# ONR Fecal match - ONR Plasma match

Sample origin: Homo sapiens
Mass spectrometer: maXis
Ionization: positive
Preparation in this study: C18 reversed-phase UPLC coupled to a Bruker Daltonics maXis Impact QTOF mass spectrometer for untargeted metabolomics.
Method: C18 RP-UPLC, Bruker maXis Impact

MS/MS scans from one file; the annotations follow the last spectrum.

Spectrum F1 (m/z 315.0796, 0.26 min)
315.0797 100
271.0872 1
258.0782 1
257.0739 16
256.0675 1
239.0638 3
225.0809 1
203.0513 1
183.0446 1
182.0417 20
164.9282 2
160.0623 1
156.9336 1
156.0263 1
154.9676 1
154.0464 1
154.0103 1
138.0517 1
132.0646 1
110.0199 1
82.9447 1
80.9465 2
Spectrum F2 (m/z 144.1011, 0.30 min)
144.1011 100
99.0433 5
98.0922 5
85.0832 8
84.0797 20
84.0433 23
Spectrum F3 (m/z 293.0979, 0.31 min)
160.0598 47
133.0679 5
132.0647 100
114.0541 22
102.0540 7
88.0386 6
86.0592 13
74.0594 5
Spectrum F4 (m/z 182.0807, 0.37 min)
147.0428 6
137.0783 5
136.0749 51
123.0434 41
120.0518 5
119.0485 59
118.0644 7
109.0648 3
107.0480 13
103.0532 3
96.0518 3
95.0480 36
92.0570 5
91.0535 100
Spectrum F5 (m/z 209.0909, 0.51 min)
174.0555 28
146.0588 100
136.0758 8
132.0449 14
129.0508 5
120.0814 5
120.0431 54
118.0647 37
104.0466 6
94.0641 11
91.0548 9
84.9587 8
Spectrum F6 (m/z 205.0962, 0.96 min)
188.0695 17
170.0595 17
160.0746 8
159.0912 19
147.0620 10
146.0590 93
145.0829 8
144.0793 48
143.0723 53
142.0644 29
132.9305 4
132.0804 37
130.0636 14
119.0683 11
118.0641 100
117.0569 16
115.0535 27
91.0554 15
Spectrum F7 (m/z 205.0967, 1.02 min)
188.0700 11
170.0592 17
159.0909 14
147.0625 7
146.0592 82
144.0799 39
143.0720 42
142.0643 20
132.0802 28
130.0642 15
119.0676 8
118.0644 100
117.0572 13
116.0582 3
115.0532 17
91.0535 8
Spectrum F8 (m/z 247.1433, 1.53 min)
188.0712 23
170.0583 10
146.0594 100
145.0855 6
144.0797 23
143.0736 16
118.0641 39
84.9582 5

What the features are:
F1 (315.0796): Level 3: C10H16N2O8 | [M+Na]+ | EDTA or isomer | O=C(O)CN(CCN(CC(=O)O)CC(=O)O)CC(=O)O
F2 (144.1011): Ion formula C7H14NO2+; adduct and structure open.
F3 (293.0979): [M+H]+, C10H16N2O8, O=C(O)CN(CCN(CC(=O)O)CC(=O)O)CC(=O)O, EDTA [level 2] No standard was run, so an isomer is possible.
F4 (182.0807): Putatively Tyrosine (C9H11NO3, [M+H]+): NC(Cc1ccc(O)cc1)C(=O)O
F5 (209.0909): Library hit: Kynurenine; C10H12N2O3; [M+H]+; Nc1ccccc1C(=O)CC(N)C(=O)O.
F6 (205.0962): [M+H]+, C11H12N2O2, NC(Cc1c[nH]c2ccccc12)C(=O)O, Tryptophan [level 2]
F7 (205.0967): [M+H]+, C11H12N2O2, NC(Cc1c[nH]c2ccccc12)C(=O)O, Tryptophan [level 2] No standard was run, so an isomer is possible.
F8 (247.1433): Ion formula C14H19N2O2+; adduct and structure open.
